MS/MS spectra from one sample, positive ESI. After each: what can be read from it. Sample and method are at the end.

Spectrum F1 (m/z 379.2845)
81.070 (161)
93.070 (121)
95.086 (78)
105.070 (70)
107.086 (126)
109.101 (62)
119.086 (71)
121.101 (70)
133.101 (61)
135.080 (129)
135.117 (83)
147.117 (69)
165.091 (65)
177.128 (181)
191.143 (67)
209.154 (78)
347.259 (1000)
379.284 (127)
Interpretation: Ion formula C23H39O4+; adduct and structure open. Retention time: 648 s.
Peaks: 379.284: C23H39O4+ (precursor) | 347.259: C22H35O3+ | 209.154: C13H21O2+ | 191.143: C13H19O+ | 177.128: C12H17O+ | 165.091: C10H13O2+ | 147.117: C11H15+ | 135.117: C10H15+ | 135.080: C9H11O+ | 133.101: C10H13+ | 121.101: C9H13+ | 119.086: C9H11+ | 109.101: C8H13+ | 107.086: C8H11+ | 105.070: C8H9+ | 95.086: C7H11+ | 93.070: C7H9+ | 81.070: C6H9+

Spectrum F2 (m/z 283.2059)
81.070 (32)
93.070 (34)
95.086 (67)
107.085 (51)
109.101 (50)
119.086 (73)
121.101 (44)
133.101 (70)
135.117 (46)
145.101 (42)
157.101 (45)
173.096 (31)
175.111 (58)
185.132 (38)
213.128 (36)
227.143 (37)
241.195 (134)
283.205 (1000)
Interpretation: Ion formula C20H27O+; adduct and structure open. May be an in-source fragment. Retention time: 649 s.
Peaks: 283.205: C20H27O+ (precursor) | 241.195: C18H25+ | 227.143: C16H19O+ | 213.128: C15H17O+ | 185.132: C14H17+ | 175.111: C12H15O+ | 173.096: C12H13O+ | 157.101: C12H13+ | 145.101: C11H13+ | 135.117: C10H15+ | 133.101: C10H13+ | 121.101: C9H13+ | 119.086: C9H11+ | 109.101: C8H13+ | 107.085: C8H11+ | 95.086: C7H11+ | 93.070: C7H9+ | 81.070: C6H9+

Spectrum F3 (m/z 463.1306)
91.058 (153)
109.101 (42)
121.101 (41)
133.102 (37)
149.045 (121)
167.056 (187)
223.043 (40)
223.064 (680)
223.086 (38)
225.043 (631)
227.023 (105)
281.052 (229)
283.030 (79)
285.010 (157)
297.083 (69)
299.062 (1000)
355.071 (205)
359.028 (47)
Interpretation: [M+H-2H2O]+ of C23H25F3N2O5S; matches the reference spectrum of CC1CN(c2ccc(OC(F)(F)F)cc2)CC(C)N1S(=O)(=O)c1cccc2c1CC(C(=O)O)C2. No standard was run, so an isomer is possible. Retention time: 649 s.
Peaks: 355.071: C19H13F2N2OS+ | 299.062: C16H9F2N2O2+ | 297.083: C20H10FN2+ | 281.052: C16H7F2N2O+ | 91.058: C4H11S+

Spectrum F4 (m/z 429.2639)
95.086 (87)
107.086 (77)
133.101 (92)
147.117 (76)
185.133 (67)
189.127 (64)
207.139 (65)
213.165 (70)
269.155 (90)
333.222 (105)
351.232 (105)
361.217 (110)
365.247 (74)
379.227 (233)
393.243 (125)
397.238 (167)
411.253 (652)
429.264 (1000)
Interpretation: Ion formula C26H37O5+; adduct and structure open. Retention time: 650 s.
Peaks: 429.264: C26H37O5+ (precursor) | 411.253: C26H35O4+ | 397.238: C25H33O4+ | 393.243: C26H33O3+ | 379.227: C25H31O3+ | 365.247: C25H33O2+ | 361.217: C25H29O2+ | 351.232: C24H31O2+ | 333.222: C24H29O+ | 269.155: C18H21O2+ | 213.165: C16H21+ | 207.139: C13H19O2+ | 189.127: C13H17O+ | 185.133: C14H17+ | 147.117: C11H15+ | 133.101: C10H13+ | 107.086: C8H11+ | 95.086: C7H11+

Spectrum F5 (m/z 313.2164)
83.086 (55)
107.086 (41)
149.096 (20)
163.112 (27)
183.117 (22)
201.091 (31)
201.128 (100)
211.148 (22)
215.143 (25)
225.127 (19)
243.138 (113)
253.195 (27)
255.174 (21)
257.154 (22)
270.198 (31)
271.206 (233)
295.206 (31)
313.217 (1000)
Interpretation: Ion formula C21H29O2+; adduct and structure open. Retention time: 651 s.
Peaks: 313.217: C21H29O2+ (precursor) | 295.206: C21H27O+ | 271.206: C19H27O+ | 270.198: C19H26O+• | 257.154: C17H21O2+ | 255.174: C18H23O+ | 253.195: C19H25+ | 243.138: C16H19O2+ | 225.127: C16H17O+ | 215.143: C15H19O+ | 211.148: C16H19+ | 201.128: C14H17O+ | 201.091: C13H13O2+ | 183.117: C14H15+ | 163.112: C11H15O+ | 149.096: C10H13O+ | 107.086: C8H11+ | 83.086: C6H11+

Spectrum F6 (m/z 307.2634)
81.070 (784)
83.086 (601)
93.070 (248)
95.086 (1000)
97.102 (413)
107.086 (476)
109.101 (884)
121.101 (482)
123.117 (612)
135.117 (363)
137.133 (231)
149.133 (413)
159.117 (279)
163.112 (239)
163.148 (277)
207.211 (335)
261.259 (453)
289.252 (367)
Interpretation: Likely formula C20H34O2 ([M+H]+, ion C20H35O2+). Retention time: 652 s.
Peaks: 289.252: C20H33O+ | 261.259: C19H33+ | 207.211: C15H27+ | 163.148: C12H19+ | 163.112: C11H15O+ | 159.117: C12H15+ | 149.133: C11H17+ | 137.133: C10H17+ | 135.117: C10H15+ | 123.117: C9H15+ | 121.101: C9H13+ | 109.101: C8H13+ | 107.086: C8H11+ | 97.102: C7H13+ | 95.086: C7H11+ | 93.070: C7H9+ | 83.086: C6H11+ | 81.070: C6H9+

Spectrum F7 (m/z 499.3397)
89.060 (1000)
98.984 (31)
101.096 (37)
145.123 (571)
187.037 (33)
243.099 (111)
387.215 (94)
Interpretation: Likely formula C24H51O8P ([M+H]+, ion C24H52O8P+). Retention time: 655 s.
Peaks: 387.215: C16H36O8P+ | 243.099: C8H20O6P+ | 145.123: C8H17O2+ | 89.060: C4H9O2+

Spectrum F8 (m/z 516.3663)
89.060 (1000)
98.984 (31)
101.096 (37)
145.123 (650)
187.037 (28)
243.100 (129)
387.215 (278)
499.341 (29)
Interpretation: Ion formula C24H55NO8P+; adduct and structure open. This ion alone may not settle the call. Retention time: 655 s.
Peaks: 387.215: C16H36O8P+ | 243.100: C8H20O6P+ | 145.123: C8H17O2+ | 89.060: C4H9O2+

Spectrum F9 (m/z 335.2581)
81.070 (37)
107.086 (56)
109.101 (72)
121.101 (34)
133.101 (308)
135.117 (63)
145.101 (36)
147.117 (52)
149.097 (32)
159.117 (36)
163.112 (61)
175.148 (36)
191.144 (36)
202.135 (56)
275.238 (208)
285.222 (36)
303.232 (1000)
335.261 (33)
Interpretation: Likely formula C21H34O3 ([M+H]+, ion C21H35O3+). Retention time: 656 s.
Peaks: 335.261: C21H35O3+ (precursor) | 303.232: C20H31O2+ | 275.238: C19H31O+ | 163.112: C11H15O+ | 147.117: C11H15+ | 135.117: C10H15+ | 133.101: C10H13+ | 109.101: C8H13+ | 107.086: C8H11+

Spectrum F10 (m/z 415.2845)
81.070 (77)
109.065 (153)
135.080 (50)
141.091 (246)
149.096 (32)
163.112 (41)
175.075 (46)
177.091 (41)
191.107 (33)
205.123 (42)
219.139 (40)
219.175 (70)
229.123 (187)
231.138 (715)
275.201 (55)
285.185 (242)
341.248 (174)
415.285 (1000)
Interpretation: Ion formula C26H39O4+; adduct and structure open. Retention time: 658 s.
Peaks: 415.285: C26H39O4+ (precursor) | 341.248: C23H33O2+ | 285.185: C19H25O2+ | 275.201: C18H27O2+ | 231.138: C15H19O2+ | 229.123: C15H17O2+ | 219.175: C15H23O+ | 219.139: C14H19O2+ | 205.123: C13H17O2+ | 191.107: C12H15O2+ | 177.091: C11H13O2+ | 175.075: C11H11O2+ | 163.112: C11H15O+ | 149.096: C10H13O+ | 141.091: C8H13O2+ | 135.080: C9H11O+ | 109.065: C7H9O+ | 81.070: C6H9+

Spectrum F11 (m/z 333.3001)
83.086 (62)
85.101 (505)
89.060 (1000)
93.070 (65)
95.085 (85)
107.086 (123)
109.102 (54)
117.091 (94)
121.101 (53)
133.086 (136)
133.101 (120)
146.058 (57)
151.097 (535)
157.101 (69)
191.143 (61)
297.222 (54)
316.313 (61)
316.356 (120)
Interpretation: Likely formula C19H40O4 ([M+H]+, ion C19H41O4+). Retention time: 659 s.
Chance of each structure for C19H40O4 [M+H]+: 2-[2-(2-tridecoxyethoxy)ethoxy]ethanol, CCCCCCCCCCCCCOCCOCCOCCO (0.51) | something else (0.49)
Peaks: 151.097: C6H15O4+ | 133.101: C10H13+ | 121.101: C9H13+ | 117.091: C6H13O2+ | 109.102: C8H13+ | 107.086: C8H11+ | 95.085: C7H11+ | 93.070: C7H9+ | 85.101: C6H13+ | 83.086: C6H11+

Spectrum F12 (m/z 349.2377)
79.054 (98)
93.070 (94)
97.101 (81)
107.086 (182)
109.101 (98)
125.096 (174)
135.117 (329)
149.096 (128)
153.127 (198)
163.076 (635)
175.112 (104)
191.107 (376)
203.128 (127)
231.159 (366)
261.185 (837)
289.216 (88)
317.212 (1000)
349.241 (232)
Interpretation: Likely formula C21H32O4 ([M+H]+, ion C21H33O4+). Retention time: 663 s.
Peaks: 349.241: C21H33O4+ (precursor) | 317.212: C20H29O3+ | 289.216: C19H29O2+ | 261.185: C17H25O2+ | 231.159: C12H23O4+ | 203.128: C10H19O4+ | 191.107: C12H15O2+ | 175.112: C12H15O+ | 163.076: C10H11O2+ | 153.127: C10H17O+ | 149.096: C10H13O+ | 135.117: C10H15+ | 125.096: C8H13O+ | 109.101: C8H13+ | 107.086: C8H11+ | 97.101: C7H13+ | 93.070: C7H9+ | 79.054: C6H7+

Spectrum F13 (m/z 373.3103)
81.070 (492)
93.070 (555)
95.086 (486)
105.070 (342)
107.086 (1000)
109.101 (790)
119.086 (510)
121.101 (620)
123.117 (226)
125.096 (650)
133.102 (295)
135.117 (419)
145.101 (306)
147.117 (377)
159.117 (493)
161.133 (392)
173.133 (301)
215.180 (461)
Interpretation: Ion formula C25H41O2+; adduct and structure open. Retention time: 671 s.
Peaks: 215.180: C16H23+ | 173.133: C13H17+ | 161.133: C12H17+ | 159.117: C12H15+ | 147.117: C11H15+ | 145.101: C11H13+ | 135.117: C10H15+ | 133.102: C10H13+ | 125.096: C8H13O+ | 123.117: C9H15+ | 121.101: C9H13+ | 119.086: C9H11+ | 109.101: C8H13+ | 107.086: C8H11+ | 105.070: C8H9+ | 95.086: C7H11+ | 93.070: C7H9+ | 81.070: C6H9+

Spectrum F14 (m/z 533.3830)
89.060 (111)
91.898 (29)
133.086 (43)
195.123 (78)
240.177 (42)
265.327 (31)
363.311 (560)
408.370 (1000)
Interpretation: Unassigned. Retention time: 706 s.

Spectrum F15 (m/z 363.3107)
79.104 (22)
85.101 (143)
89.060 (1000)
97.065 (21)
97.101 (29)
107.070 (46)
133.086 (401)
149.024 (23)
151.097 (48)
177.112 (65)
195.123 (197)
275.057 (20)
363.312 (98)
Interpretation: Ion formula C20H43O5+; adduct and structure open. May be an in-source fragment of F14. Retention time: 707 s.
Peaks: 363.312: C20H43O5+ (precursor) | 195.123: C8H19O5+ | 151.097: C6H15O4+ | 107.070: C4H11O3+ | 85.101: C6H13+

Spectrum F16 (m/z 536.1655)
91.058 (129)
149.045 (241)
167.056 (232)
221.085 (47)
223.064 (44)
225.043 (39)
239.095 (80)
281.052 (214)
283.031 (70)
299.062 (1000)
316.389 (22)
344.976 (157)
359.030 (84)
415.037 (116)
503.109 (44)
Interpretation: No annotation. Retention time: 710 s.

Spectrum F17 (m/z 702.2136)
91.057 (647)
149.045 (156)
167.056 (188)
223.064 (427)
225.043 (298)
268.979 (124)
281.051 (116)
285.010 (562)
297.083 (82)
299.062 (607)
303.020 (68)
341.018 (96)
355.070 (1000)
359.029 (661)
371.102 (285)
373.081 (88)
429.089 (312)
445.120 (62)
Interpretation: Not annotated. Retention time: 712 s.

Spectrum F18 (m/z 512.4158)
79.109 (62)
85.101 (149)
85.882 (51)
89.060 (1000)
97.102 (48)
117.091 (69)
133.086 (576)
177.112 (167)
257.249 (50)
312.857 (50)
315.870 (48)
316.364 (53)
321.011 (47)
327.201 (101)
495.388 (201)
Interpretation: Ion formula C26H58NO8+; adduct and structure open. Class: Organooxygen compounds. Retention time: 723 s.
Peaks: 495.388: C26H55O8+ | 327.201: C14H31O8+ | 257.249: C16H33O2+ | 177.112: C8H17O4+ | 133.086: C6H13O3+ | 117.091: C6H13O2+ | 97.102: C7H13+ | 89.060: C4H9O2+ | 85.101: C6H13+

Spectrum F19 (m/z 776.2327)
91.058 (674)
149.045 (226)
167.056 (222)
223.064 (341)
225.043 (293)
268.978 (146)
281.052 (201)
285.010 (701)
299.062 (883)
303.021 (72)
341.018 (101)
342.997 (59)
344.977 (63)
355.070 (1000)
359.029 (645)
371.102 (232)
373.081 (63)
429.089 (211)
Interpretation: No annotation. Retention time: 751 s.

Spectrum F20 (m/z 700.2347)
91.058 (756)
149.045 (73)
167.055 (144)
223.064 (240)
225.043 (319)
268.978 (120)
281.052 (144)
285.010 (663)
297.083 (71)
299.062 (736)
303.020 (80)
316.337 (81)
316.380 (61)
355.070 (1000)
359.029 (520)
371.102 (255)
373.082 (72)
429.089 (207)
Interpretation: No annotation. Retention time: 753 s.

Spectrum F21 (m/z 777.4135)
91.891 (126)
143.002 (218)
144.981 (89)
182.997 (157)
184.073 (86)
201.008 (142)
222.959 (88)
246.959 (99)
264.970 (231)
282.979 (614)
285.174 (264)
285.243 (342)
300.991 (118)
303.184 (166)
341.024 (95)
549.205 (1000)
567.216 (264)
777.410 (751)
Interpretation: Not annotated. Retention time: 782 s.

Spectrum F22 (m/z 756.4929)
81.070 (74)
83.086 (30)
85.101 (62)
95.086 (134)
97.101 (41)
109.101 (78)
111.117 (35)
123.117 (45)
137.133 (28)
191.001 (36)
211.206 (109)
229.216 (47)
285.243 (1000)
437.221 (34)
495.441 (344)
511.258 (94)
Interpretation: [M+NH4]+ of SQDG 14:0_14:0, C37H70O12S (rule-based lipid annotation). The spectrum gives chain length, not branching or attachment site. Retention time: 783 s.
Peaks: 511.258: C23H43O10S+ | 495.441: C31H59O4+ | 285.243: C17H33O3+ | 229.216: C14H29O2+ | 211.206: C14H27O+ | 123.117: C9H15+ | 109.101: C8H13+ | 97.101: C7H13+ | 95.086: C7H11+ | 85.101: C6H13+ | 81.070: C6H9+

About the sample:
Source given for the study: Ocean Environmental Samples
Acquired on: Q Exactive
Setting: ocean, CCE P2107 cruise
Method: Q Exactive
Project: 220420 CCEP2107JA EnvMetabOrbi
Keywords: Ocean
Repository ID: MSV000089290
